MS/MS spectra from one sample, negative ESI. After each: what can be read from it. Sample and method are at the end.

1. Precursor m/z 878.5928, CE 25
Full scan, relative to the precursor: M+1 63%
# Main peaks
327.2320 [C22H31O2-],818.5694 [C47H81NO8P- (C2H4O2 lost)],283.2701,508.3417,283.2369,229.1970
# Other peaks
168.0442,260.0796,306.9961
Result: C49H85NO10P-; most likely C48H84NO8P as [M+HCOO]-. No structure assigned. (p = 0.97). Observed at 1272 s.

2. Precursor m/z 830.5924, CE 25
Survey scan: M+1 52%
# Main peaks
279.2328 [C18H31O2-],770.5697 [C43H81NO8P- (C2H4O2 lost)],283.2640 [C18H35O2-]
# Other peaks
508.3424,229.1451 [C12H21O4-],281.2502,144.9118,270.2637,301.2309,378.0183
Result: Level 3: PC 18:0_18:2 | C44H84NO8P | [M+HCOO]-. Observed at 1273 s.

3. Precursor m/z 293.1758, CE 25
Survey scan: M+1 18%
# Main peaks
236.1048 [C13H16O4-•],221.1541 [C14H21O2- (C3H4O2 lost)],293.1759 [C17H25O4- precursor],220.1462 [C14H20O2-•]
# Other peaks
193.1598 [C13H21O- (C4H4O3 lost)],236.0773,110.9378,165.0516
Result: Composition C17H25O4-; not identified further. (p = 1.00). Observed at 1274 s.

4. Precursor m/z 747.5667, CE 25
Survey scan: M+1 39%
# Main peaks
687.5427 [C38H76N2O6P- (C2H4O2 lost)],301.2011 [C16H29O5-],301.2385 [C17H33O4-],168.0429 [C4H11NO4P-]
# Other peaks
287.9450,577.8679,283.2640 [C18H35O2-],88.0824,112.8622,150.8612,361.3700,292.3315,381.8510
Result: SM 34:1;O2, C39H79N2O6P, [M+HCOO]-; sphingomyelin by its class-specific fragments. Observed at 1275 s.

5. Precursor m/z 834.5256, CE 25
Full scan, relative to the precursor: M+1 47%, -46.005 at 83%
# Main peaks
283.2639 [C18H35O2-],419.2580 [C28H35O3-],747.4969 [C43H72O8P- (C3H5NO2 lost)],301.2275,152.9949 [C3H6O5P-],303.2336 [C20H31O2-],477.3890,325.6512,111.0177
Result: Composition C46H77NO10P-; not identified further. Likely class: Glycerophospholipids. (p = 1.00). Observed at 1275 s.

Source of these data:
Organism: Mus musculus
Acquired on: Thermo Q Exactive Plus Orbitrap
Preparation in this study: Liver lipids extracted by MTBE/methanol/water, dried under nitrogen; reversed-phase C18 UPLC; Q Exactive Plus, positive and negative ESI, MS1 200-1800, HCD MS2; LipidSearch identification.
Sample: method: negative mode, reversed phase C18; material: liver; treatment: 24 h fasting then N-acetylcysteine; genotype: wild type; time: 3 h NAC
Data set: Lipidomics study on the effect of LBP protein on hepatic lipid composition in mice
